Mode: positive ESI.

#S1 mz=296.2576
strong (>30%): 261.2216 [C18H29O+ loss of H2O + NH3] 279.2322 [C18H31O2+ loss of NH3]
medium (5-30%): 95.0854 [C7H11+] 109.1012 [C8H13+] 121.1013 [C9H13+] 123.1169 [C9H15+] 135.1170 [C10H15+] 147.1170 [C11H15+] 161.1327 [C12H17+] 243.2111 [C18H27+ loss of 2 H2O + NH3] 296.2587 [C18H34NO2+ precursor]
weak (<5%): 149.1327 [C11H17+] 233.2269 [C17H29+ loss of CH5NO2]
Call: Ion formula C18H34NO2+; adduct and structure open. Confidence 1.00. Retention time: 10.9 min.

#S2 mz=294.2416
strong (>30%): 151.1120 [C10H15O+] 161.1327 [C12H17+] 179.1432 [C12H19O+] 196.1698 [C12H22NO+ loss of C6H10O] 277.2165 [C18H29O2+ loss of NH3] 294.2422 [C18H32NO2+ precursor]
medium (5-30%): 99.0804 [C6H11O+] 121.1013 [C9H13+] 135.1170 [C10H15+] 149.1328 [C11H17+] 163.1120 [C11H15O+] 170.1177 [C9H16NO2+] 241.1954 [C18H25+ loss of 2 H2O + NH3] 259.2061 [C18H27O+ loss of H2O + NH3]
Call: Ion formula C18H32NO2+; adduct and structure open. Confidence 0.99. Retention time: 11.3 min.

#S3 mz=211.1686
strong (>30%): 211.1695 [C13H23O2+ precursor]
medium (5-30%): 95.0854 [C7H11+] 109.1011 [C8H13+] 123.1169 [C9H15+ loss of C4H8O2] 127.0755 [C7H11O2+ loss of C6H12] 165.1640 [C12H21+ loss of CH2O2]
weak (<5%): 97.1010 [C7H13+] 109.0648 [C7H9O+] 111.1169 [C8H15+] 123.0806 [C8H11O+ loss of C5H12O] 137.0962 [C9H13O+ loss of C4H10O] 141.0913 [C8H13O2+ loss of C5H10] 155.1068 [C9H15O2+ loss of C4H8] 193.1590 [C13H21O+ loss of H2O]
Call: Ion C13H23O2+, likely [M+H]+ of C13H22O2; structure open. Confidence 0.99. Retention time: 11.3 min.
Possible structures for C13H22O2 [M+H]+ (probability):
2-heptyl-3,4-dimethyl-2H-furan-5-one, CCCCCCCC1OC(=O)C(C)=C1C (0.17)
5-methyl-3-(5-methylheptyl)furan-2(5H)-one, CCC(C)CCCCC1=CC(C)OC1=O (0.04)
3-nonylideneoxolan-2-one, CCCCCCCCC=C1CCOC1=O (0.03)
other (0.76)

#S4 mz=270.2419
strong (>30%): 95.0854 [C7H11+] 109.1011 [C8H13+] 123.1168 [C9H15+] 127.1118 [C8H15O+] 207.2110 [C15H27+ loss of CH5NO2] 217.1953 [C16H25+ loss of 2 H2O + NH3] 225.2215 [C15H29O+ loss of CH3NO] 235.2058 [C16H27O+ loss of H2O + NH3] 253.2163 [C16H29O2+ loss of NH3] 270.2431 [C16H32NO2+ precursor]
medium (5-30%): 97.1010 [C7H13+] 111.1168 [C8H15+] 137.1326 [C10H17+] 141.1276 [C9H17O+]
Call: Ion formula C16H32NO2+; adduct and structure open. Confidence 0.99. Retention time: 11.7 min.

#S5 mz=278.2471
strong (>30%): 261.2213 [C18H29O+ loss of NH3] 278.2477 [C18H32NO+ precursor]
medium (5-30%): 95.0853 [C7H11+] 109.1011 [C8H13+] 123.1168 [C9H15+] 135.1170 [C10H15+] 137.1326 [C10H17+] 149.1327 [C11H17+] 163.1483 [C12H19+] 177.1638 [C13H21+] 243.2109 [C18H27+ loss of H2O + NH3]
weak (<5%): 151.1481 [C11H19+] 173.1327 233.2269 [C17H29+ loss of CH3NO]
Call: Ion formula C18H32NO+; adduct and structure open. Confidence 0.98. Retention time: 12.0 min.

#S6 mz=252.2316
strong (>30%): 217.1954 [C16H25+ loss of H2O + NH3] 235.2059 [C16H27O+ loss of NH3] 252.2322 [C16H30NO+ precursor]
medium (5-30%): 95.0853 [C7H11+] 109.1011 [C8H13+] 121.1012 [C9H13+] 123.1169 [C9H15+] 133.1013 [C10H13+] 135.1170 [C10H15+] 137.1326 [C10H17+] 147.1169 151.1483 [C11H19+] 161.1328 164.0709
Call: Ion formula C16H30NO+; adduct and structure open. Likely class: Fatty Acyls. Confidence 0.98. Retention time: 12.2 min.

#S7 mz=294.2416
strong (>30%): 170.1178 [C9H16NO2+] 277.2166 [C18H29O2+ loss of NH3]
medium (5-30%): 107.0855 [C8H11+] 125.0963 [C8H13O+] 135.0807 [C9H11O+] 151.1120 [C10H15O+] 152.1073 [C9H14NO+] 153.0912 [C9H13O2+] 161.1328 [C12H17+] 231.2112 [C17H27+ loss of CH5NO2] 241.1955 [C18H25+ loss of 2 H2O + NH3] 249.2216 [C17H29O+ loss of CH3NO] 259.2061 [C18H27O+ loss of H2O + NH3] 294.2422 [C18H32NO2+ precursor]
Call: Ion formula C18H32NO2+; adduct and structure open. Likely class: Fatty Acyls. Confidence 0.98. Retention time: 12.5 min.

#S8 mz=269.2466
strong (>30%): 95.0853 [C7H11+] 109.1011 [C8H13+] 123.1168 [C9H15+] 127.1117 [C8H15O+] 137.1325 [C10H17+] 149.1326 163.1482 191.1794 [C14H23+ loss of C3H10O2] 233.2265 [C17H29+ loss of 2 H2O]
medium (5-30%): 111.1167 [C8H15+] 121.1012 [C9H13+] 135.1169 [C10H15+] 147.0806 151.1482 [C11H19+]
Call: Ion formula C17H33O2+; adduct and structure open. Confidence 1.00. Retention time: 12.9 min.

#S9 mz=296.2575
strong (>30%): 141.1276 [C9H17O+] 279.2320 [C18H31O2+ loss of NH3]
medium (5-30%): 95.0854 [C7H11+] 109.1011 [C8H13+] 121.1013 [C9H13+] 123.1169 [C9H15+] 127.1118 [C8H15O+] 135.1169 [C10H15+] 153.1276 [C10H17O+] 183.1381 [C11H19O2+] 243.2110 [C18H27+ loss of 2 H2O + NH3] 251.2371 [C17H31O+ loss of CH3NO] 261.2214 [C18H29O+ loss of H2O + NH3] 296.2585 [C18H34NO2+ precursor]
Call: Ion formula C18H34NO2+; adduct and structure open. Confidence 0.99. Retention time: 13.0 min.

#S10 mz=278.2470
strong (>30%): 261.2211 [C18H29O+ loss of NH3] 278.2477 [C18H32NO+ precursor]
medium (5-30%): 95.0853 [C7H11+] 109.1009 [C8H13+] 123.1167 [C9H15+] 137.1326 [C10H17+] 163.1482 [C12H19+] 177.1638 [C13H21+] 194.0682 243.2107 [C18H27+ loss of H2O + NH3]
weak (<5%): 135.1167 [C10H15+] 149.1325 [C11H17+] 219.2111 [C16H27+ loss of C2H5NO] 233.2262 [C17H29+ loss of CH3NO]
Call: Ion formula C18H32NO+; adduct and structure open. Confidence 0.98. Retention time: 13.2 min.

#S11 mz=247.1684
strong (>30%): 247.1691 [C16H23O2+ precursor]
medium (5-30%): 135.0805 [C9H11O+] 149.0598 [C9H9O2+ loss of C7H14] 163.1118 [C11H15O+ loss of C5H8O] 173.0961 [C12H13O+ loss of C4H10O] 177.0911 [C11H13O2+ loss of C5H10] 191.1067 [C12H15O2+ loss of C4H8] 201.1275 [C14H17O+ loss of C2H6O] 229.1588 [C16H21O+ loss of H2O]
weak (<5%): 149.0961 [C10H13O+ loss of C6H10O] 151.0753 [C9H11O2+ loss of C7H12] 162.1358 187.1117 [C13H15O+ loss of C3H8O] 219.1381 [C14H19O2+ loss of C2H4]
Call: Ion C16H23O2+, likely [M+H]+ of C16H22O2; structure open. Confidence 0.93. Retention time: 13.2 min.

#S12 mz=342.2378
strong (>30%): 342.2386 [C17H32N3O4+ precursor]
medium (5-30%): 340.2223
weak (<5%): 281.2469 306.2414 310.1579 318.2396 324.2274 [C17H30N3O3+ loss of H2O]
Call: Formula C17H31N3O4 ([M+H]+), rings plus double bonds: 4. No structure assigned. Retention time: 13.3 min.

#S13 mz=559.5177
strong (>30%): 416.3887 [C28H50NO+] 430.4045 [C29H52NO+] 524.4825 [C36H62NO+ loss of H2O + NH3] 525.4661 542.4929 [C36H64NO2+ loss of NH3]
medium (5-30%): 245.2267 [C18H29+] 263.2370 [C18H31O+] 280.2632 [C18H34NO+] 399.3624 [C28H47O+] 402.3723 [C27H48NO+] 413.3769 [C29H49O+] 444.4206 [C30H54NO+] 507.4558 559.5203 [C36H67N2O2+ precursor]
Call: Ion formula probably C36H67N2O2+. Confidence 0.81. Retention time: 13.8 min.

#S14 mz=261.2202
strong (>30%): 261.2213 [C18H29O+ precursor]
medium (5-30%): 243.2110 [C18H27+ loss of H2O]
weak (<5%): 95.0853 [C7H11+] 107.0854 [C8H11+] 121.1012 [C9H13+] 135.1170 [C10H15+] 147.1172 [C11H15+] 149.0963 [C10H13O+] 149.1326 [C11H17+] 161.1328 [C12H17+] 163.1120 [C11H15O+ loss of C7H14] 163.1483 [C12H19+ loss of C6H10O] 233.2265 [C17H29+ loss of CO] 243.1745
Call: Ion formula C18H29O+; adduct and structure open. Confidence 1.00. Retention time: 13.8 min.

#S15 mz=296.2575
strong (>30%): 153.1276 [C10H17O+] 233.2267 [C17H29+ loss of CH5NO2] 261.2214 [C18H29O+ loss of H2O + NH3] 279.2321 [C18H31O2+ loss of NH3]
medium (5-30%): 95.0854 [C7H11+] 107.0855 [C8H11+] 109.1011 [C8H13+] 121.1013 [C9H13+] 123.1169 [C9H15+] 135.1170 [C10H15+] 149.1327 [C11H17+] 243.2110 [C18H27+ loss of 2 H2O + NH3] 251.2370 [C17H31O+ loss of CH3NO] 296.2585 [C18H34NO2+ precursor]
Call: Ion formula C18H34NO2+; adduct and structure open. Confidence 0.99. Retention time: 14.0 min.

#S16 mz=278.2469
strong (>30%): 243.2110 [C18H27+ loss of H2O + NH3] 261.2212 [C18H29O+ loss of NH3] 278.2478 [C18H32NO+ precursor]
medium (5-30%): 95.0853 [C7H11+] 109.1011 [C8H13+] 121.1011 [C9H13+] 123.1168 [C9H15+] 135.1169 [C10H15+] 137.1327 [C10H17+] 149.1326 [C11H17+] 163.1481 [C12H19+] 177.1638 [C13H21+] 187.1479 219.2102 [C16H27+ loss of C2H5NO]
Call: Ion formula C18H32NO+; adduct and structure open. Confidence 0.98. Retention time: 14.2 min.

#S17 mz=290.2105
strong (>30%): 290.2113 [C18H28NO2+ precursor]
medium (5-30%): 208.1335 [C12H18NO2+ loss of C6H10] 262.2169 [C17H28NO+ loss of CO]
weak (<5%): 95.0853 [C7H11+] 108.0443 [C6H6NO+] 109.1010 [C8H13+] 119.0856 [C9H11+] 135.0807 [C9H11O+] 178.1228 [C11H16NO+] 192.1385 [C12H18NO+ loss of C6H10O] 194.1178 [C11H16NO2+ loss of C7H12] 205.1212 272.2008 [C18H26NO+ loss of H2O] 273.1855 [C18H25O2+ loss of NH3]
Call: Ion formula C18H28NO2+; adduct and structure open. Confidence 0.96. Retention time: 14.5 min.

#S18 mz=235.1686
strong (>30%): 235.1694 [C15H23O2+ precursor]
medium (5-30%): 151.0756 [C9H11O2+ loss of C6H12] 165.0912 [C10H13O2+ loss of C5H10] 179.1069 [C11H15O2+ loss of C4H8] 217.1590 [C15H21O+ loss of H2O]
weak (<5%): 95.0854 [C7H11+] 128.9537 135.0807 [C9H11O+] 137.0599 [C8H9O2+ loss of C7H14] 147.0807 [C10H11O+ loss of C5H12O] 149.0963 [C10H13O+ loss of C5H10O] 161.0964 [C11H13O+ loss of C4H10O] 175.1121 [C12H15O+ loss of C3H8O] 193.1226 [C12H17O2+ loss of C3H6]
Call: Ion C15H23O2+, likely [M+H]+ of C15H22O2; structure open. Likely class: Organooxygen compounds. Confidence 0.98. Retention time: 14.7 min.

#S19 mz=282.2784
strong (>30%): 247.2425 [C18H31+ loss of H2O + NH3] 265.2531 [C18H33O+ loss of NH3] 282.2795 [C18H36NO+ precursor]
medium (5-30%): 95.0854 [C7H11+] 97.1011 [C7H13+] 109.1012 [C8H13+] 111.1169 [C8H15+] 114.0914 [C6H12NO+] 121.1014 [C9H13+] 128.1072 [C7H14NO+] 135.1171 [C10H15+] 142.1230 [C8H16NO+] 149.1328 [C11H17+] 163.1484
Call: [M+H]+ of FA 18:1 amide, C18H35NO; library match, given at the level the spectrum supports. Double-bond position and branching are not determined. Retention time: 14.8 min.

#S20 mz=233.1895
strong (>30%): 135.0806 [C9H11O+ loss of C7H14] 163.1119 [C11H15O+ loss of C5H10] 233.1901 [C16H25O+ precursor]
medium (5-30%): 125.0961 [C8H13O+] 149.0963 [C10H13O+ loss of C6H12] 177.1275 [C12H17O+ loss of C4H8]
weak (<5%): 107.0491 [C7H7O+] 121.1012 [C9H13+] 135.1168 [C10H15+ loss of C6H10O] 149.0598 205.1225 215.1796 [C16H23+ loss of H2O]
Call: Ion formula C16H25O+; adduct and structure open. Confidence 1.00. Retention time: 15.0 min.

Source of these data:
Sample origin: Homo sapiens
MS platform: LTQ Orbitrap Velos
Preparation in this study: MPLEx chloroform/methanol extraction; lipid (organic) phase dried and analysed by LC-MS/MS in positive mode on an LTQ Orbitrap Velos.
Sample metadata: material: Calu-3 2B4 cells; method: lipidomics, positive mode; time: 18 hours; treatment: MERS-CoV delta35 mutant infection
Data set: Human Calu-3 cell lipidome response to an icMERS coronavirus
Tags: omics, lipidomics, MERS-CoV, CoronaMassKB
